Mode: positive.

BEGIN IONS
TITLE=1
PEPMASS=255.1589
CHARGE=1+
81.070 17 C6H9+ (loss of C8H14O4)
93.070 14 C7H9+ (loss of C7H14O4)
95.086 28 C7H11+ (loss of C7H12O4)
107.086 16 C8H11+ (loss of C6H12O4)
109.101 15 C8H13+ (loss of C6H10O4)
121.101 16 C9H13+ (loss of C5H10O4)
135.117 40 C10H15+ (loss of C4H8O4)
145.101 18 C11H13+ (loss of C3H10O4)
163.112 55 C11H15O+ (loss of C3H8O3)
181.122 14 C11H17O2+ (loss of C3H6O2)
211.205 14
227.128 100 C12H19O4+ (loss of C2H4)
228.131 15
237.185 10
END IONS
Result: C14H23O4+; most likely C14H22O4 as [M+H]+. No structure assigned. Elutes at 4.7 min.

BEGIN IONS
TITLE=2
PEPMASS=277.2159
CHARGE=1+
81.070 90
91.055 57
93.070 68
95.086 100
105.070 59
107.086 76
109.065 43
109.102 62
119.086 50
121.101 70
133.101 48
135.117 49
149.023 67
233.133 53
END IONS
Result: Unknown. Elutes at 4.7 min.

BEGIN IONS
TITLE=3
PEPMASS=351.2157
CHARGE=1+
81.070 31 C6H9+
93.070 50 C7H9+
95.086 40 C7H11+
107.086 31 C8H11+
109.065 23 C7H9O+
109.101 26 C8H13+
111.081 29 C7H11O+
119.087 23
121.101 33 C9H13+
123.081 34
125.096 36
133.101 25 C10H13+
333.206 29 C20H29O4+ (loss of H2O)
351.220 100 precursor
END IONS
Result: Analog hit: FA 18:3;O2 | [M+H-H2O]+ | delta +58.0055 | +C2H2O2. Ion formula C20H31O5+. The scaffold is a hypothesis. Elutes at 4.5 min.

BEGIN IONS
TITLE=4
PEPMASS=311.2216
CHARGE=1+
81.070 58 C6H9+
93.070 54 C7H9+
95.086 57 C7H11+
99.044 44 C5H7O2+
107.086 50 C8H11+
109.101 49 C8H13+
111.044 50 C6H7O2+
125.096 51
127.112 100 C8H15O+ (loss of C10H16O3)
155.107 91 C9H15O2+ (loss of C9H16O2)
209.117 66 C12H17O3+ (loss of C6H14O)
237.112 46
275.200 55 C18H27O2+ (loss of 2 H2O)
293.215 53
END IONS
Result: Composition C18H31O4+; not identified further. Elutes at 4.6 min.

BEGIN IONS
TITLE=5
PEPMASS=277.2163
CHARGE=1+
81.070 32 C6H9+ (loss of C12H20O2)
91.055 30 C7H7+ (loss of C11H22O2)
93.070 36 C7H9+ (loss of C11H20O2)
95.086 36 C7H11+ (loss of C11H18O2)
105.070 38 C8H9+ (loss of C10H20O2)
107.049 36 C7H7O+ (loss of C11H22O)
107.086 34 C8H11+ (loss of C10H18O2)
121.101 34 C9H13+ (loss of C9H16O2)
125.096 38
131.049 100 C9H7O+ (loss of C9H22O)
132.057 67 C9H8O+•
233.133 32
237.091 38
277.220 45 precursor
END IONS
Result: Composition C18H29O2+; not identified further. Elutes at 4.4 min.

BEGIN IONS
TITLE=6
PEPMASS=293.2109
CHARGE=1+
81.070 46 C6H9+
93.070 55 C7H9+
95.086 53 C7H11+ (loss of C11H18O3)
107.086 59 C8H11+ (loss of C10H18O3)
109.101 34 C8H13+ (loss of C10H16O3)
119.086 32 C9H11+ (loss of C9H18O3)
121.101 55 C9H13+ (loss of C9H16O3)
123.081 41
125.096 48
151.112 34 C10H15O+ (loss of C8H14O2)
171.138 100 C10H19O2+ (loss of C8H10O)
177.164 43 C13H21+ (loss of C5H8O3)
275.205 38
293.215 44 precursor
END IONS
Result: Composition C18H29O3+; not identified further. Elutes at 4.5 min.

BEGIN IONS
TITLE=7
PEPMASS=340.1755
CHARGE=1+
83.050 4 C5H7O+
93.034 5 C6H5O+
111.044 100 C6H7O2+
111.117 3
112.048 8
138.055 13 C7H8NO2+
248.164 32 C15H22NO2+ (loss of C2H4O4)
249.168 7
294.170 6 C16H24NO4+ (loss of CH2O2)
340.175 14 precursor
END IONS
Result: C17H26NO6+; most likely C17H25NO6 as [M+H]+. No structure assigned. Elutes at 4.5 min.

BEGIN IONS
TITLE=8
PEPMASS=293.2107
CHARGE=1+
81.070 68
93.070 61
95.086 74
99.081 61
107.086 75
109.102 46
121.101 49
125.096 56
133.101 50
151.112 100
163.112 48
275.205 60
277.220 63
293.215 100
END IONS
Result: Unassigned. Elutes at 4.7 min.

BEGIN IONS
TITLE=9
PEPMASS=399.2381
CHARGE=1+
81.070 46 C6H9+
83.086 54 C6H11+
93.070 30 C7H9+
95.086 45 C7H11+
97.102 74 C7H13+
99.044 34 C5H7O2+
107.086 44 C8H11+
109.102 92 C8H13+
111.044 33 C6H7O2+
111.081 31 C7H11O+
125.096 100
189.112 65 C9H17O4+
227.128 58 C12H19O4+ (loss of C9H16O3)
399.237 66 precursor
END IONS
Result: Composition C21H35O7+; not identified further. Elutes at 4.6 min.

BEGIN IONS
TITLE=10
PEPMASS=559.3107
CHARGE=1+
81.071 54 C6H9+
83.050 44 C5H7O+
89.060 66 C4H9O2+
95.086 52 C7H11+
97.102 55 C7H13+
99.044 61 C5H7O2+
107.086 71 C8H11+
109.065 57 C7H9O+
111.081 43 C7H11O+
123.081 62
125.096 100
133.086 49 C6H13O3+
189.114 57
227.127 73 C12H19O4+
END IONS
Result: C28H47O11+ fits the precursor and fragments; [M+H]+ of C28H46O11. Structure not assigned. Elutes at 4.6 min.

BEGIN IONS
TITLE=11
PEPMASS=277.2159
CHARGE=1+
79.055 21 C6H7+ (loss of C12H22O2)
81.070 40 C6H9+ (loss of C12H20O2)
93.070 44 C7H9+ (loss of C11H20O2)
95.086 37 C7H11+ (loss of C11H18O2)
105.070 20 C8H9+ (loss of C10H20O2)
107.086 39 C8H11+ (loss of C10H18O2)
109.102 26 C8H13+ (loss of C10H16O2)
119.086 21 C9H11+ (loss of C9H18O2)
121.101 31 C9H13+ (loss of C9H16O2)
133.101 20 C10H13+ (loss of C8H16O2)
135.117 33 C10H15+ (loss of C8H14O2)
149.133 20 C11H17+ (loss of C7H12O2)
181.122 21 C11H17O2+ (loss of C7H12)
277.216 100 precursor
END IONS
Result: Composition C18H29O2+; not identified further. Possibly formed in the source. Elutes at 4.9 min.

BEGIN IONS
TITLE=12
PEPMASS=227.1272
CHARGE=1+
81.070 26 C6H9+ (loss of C6H10O4)
83.086 23 C6H11+ (loss of C6H8O4)
93.070 24 C7H9+ (loss of C5H10O4)
95.086 29 C7H11+ (loss of C5H8O4)
97.102 42 C7H13+ (loss of C5H6O4)
107.086 35 C8H11+ (loss of C4H8O4)
109.101 78 C8H13+ (loss of C4H6O4)
121.101 16 C9H13+ (loss of C3H6O4)
123.081 25
125.096 61
151.112 22 C10H15O+ (loss of C2H4O3)
189.112 25 C9H17O4+ (loss of C3H2)
209.153 29
227.127 100 precursor
END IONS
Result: Composition C12H19O4+; not identified further. Elutes at 4.4 min.

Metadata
Listed for the study as a whole: Homo sapiens, environmental samples
Acquired on: Orbitrap (Q-Exactive)
Preparation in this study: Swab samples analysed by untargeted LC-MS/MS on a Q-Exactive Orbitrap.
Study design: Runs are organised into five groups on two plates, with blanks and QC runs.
Material: swab
MassIVE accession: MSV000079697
